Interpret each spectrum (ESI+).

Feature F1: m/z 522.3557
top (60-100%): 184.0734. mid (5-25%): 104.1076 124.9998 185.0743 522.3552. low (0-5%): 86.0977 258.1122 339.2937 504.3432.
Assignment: Level 3: LPC 18:1 | C26H52NO7P | [M+H]+. Double-bond position and branching are not determined. Observed at 434 s.
Peaks:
- 522.3552 = precursor
- 184.0734 = C5H15NO4P+
- 124.9998 = C2H6O4P+
- 104.1076 = C5H14NO+

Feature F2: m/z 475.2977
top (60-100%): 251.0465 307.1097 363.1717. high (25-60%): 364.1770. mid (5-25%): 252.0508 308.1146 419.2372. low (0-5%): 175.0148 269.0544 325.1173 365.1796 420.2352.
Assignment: Ion C28H44O4P+, likely [M+H]+ of C28H43O4P; structure open. Likely class: Organic phosphoric acids and derivatives. Observed at 505 s.
Candidates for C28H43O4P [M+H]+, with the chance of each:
- bis(2,4-ditert-butylphenyl) hydrogen phosphate, CC(C)(C)c1ccc(OP(=O)(O)Oc2ccc(C(C)(C)C)cc2C(C)(C)C)c(C(C)(C)C)c1: 0.30
- bis(2,6-ditert-butylphenyl) hydrogen phosphate, CC(C)(C)c1cccc(C(C)(C)C)c1OP(=O)(O)Oc1c(C(C)(C)C)cccc1C(C)(C)C: 0.07
- CC(C)(C)CC(C)(C)c1ccc(OP(=O)(O)Oc2ccc(C(C)(C)CC(C)(C)C)cc2)cc1: 0.04
- bis(3,5-ditert-butylphenyl) hydrogen phosphate, CC(C)(C)c1cc(OP(=O)(O)Oc2cc(C(C)(C)C)cc(C(C)(C)C)c2)cc(C(C)(C)C)c1: 0.03
- not listed: 0.56
Peaks:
- 363.1717 = C20H28O4P+ loss of C8H16
- 307.1097 = C16H20O4P+ loss of C12H24
- 251.0465 = C12H12O4P+
- 175.0148 = C6H8O4P+

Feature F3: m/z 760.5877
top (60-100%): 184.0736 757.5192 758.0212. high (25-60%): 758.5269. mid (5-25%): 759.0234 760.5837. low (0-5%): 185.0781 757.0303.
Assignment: [M+H]+ of PC 34:1, C42H82NO8P (rule-based lipid annotation). Only the total of carbons and double bonds is known. Observed at 597 s.
Peaks:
- 760.5837 = precursor
- 184.0736 = C5H15NO4P+

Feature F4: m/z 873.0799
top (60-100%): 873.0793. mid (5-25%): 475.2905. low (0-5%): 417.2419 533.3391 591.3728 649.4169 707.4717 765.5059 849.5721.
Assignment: Not annotated. Observed at 657 s.

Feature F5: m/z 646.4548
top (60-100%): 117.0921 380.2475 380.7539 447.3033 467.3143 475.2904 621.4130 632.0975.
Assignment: No annotation. Observed at 692 s.

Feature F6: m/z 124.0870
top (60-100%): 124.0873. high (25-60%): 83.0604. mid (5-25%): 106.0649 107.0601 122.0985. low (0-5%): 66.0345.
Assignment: Composition C6H10N3+; not identified further. Observed at 789 s.
Peaks:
- 124.0873 = precursor
- 107.0601 = C6H7N2+ loss of NH3
- 83.0604 = C4H7N2+ loss of C2H3N
- 66.0345 = C4H4N+ loss of C2H6N2

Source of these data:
Source given for the study: food metagenome
Instrument: maXis
Study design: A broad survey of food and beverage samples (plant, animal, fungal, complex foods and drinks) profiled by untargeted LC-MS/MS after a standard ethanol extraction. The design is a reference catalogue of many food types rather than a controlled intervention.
Setting: solid material, frozen
Material: Croissant
Method: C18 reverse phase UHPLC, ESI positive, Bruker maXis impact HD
Extract: ethanol-water (19:1)
Food category: food_source_plant
Study: GFOP - Food - Beverage - Data set 1
Tags: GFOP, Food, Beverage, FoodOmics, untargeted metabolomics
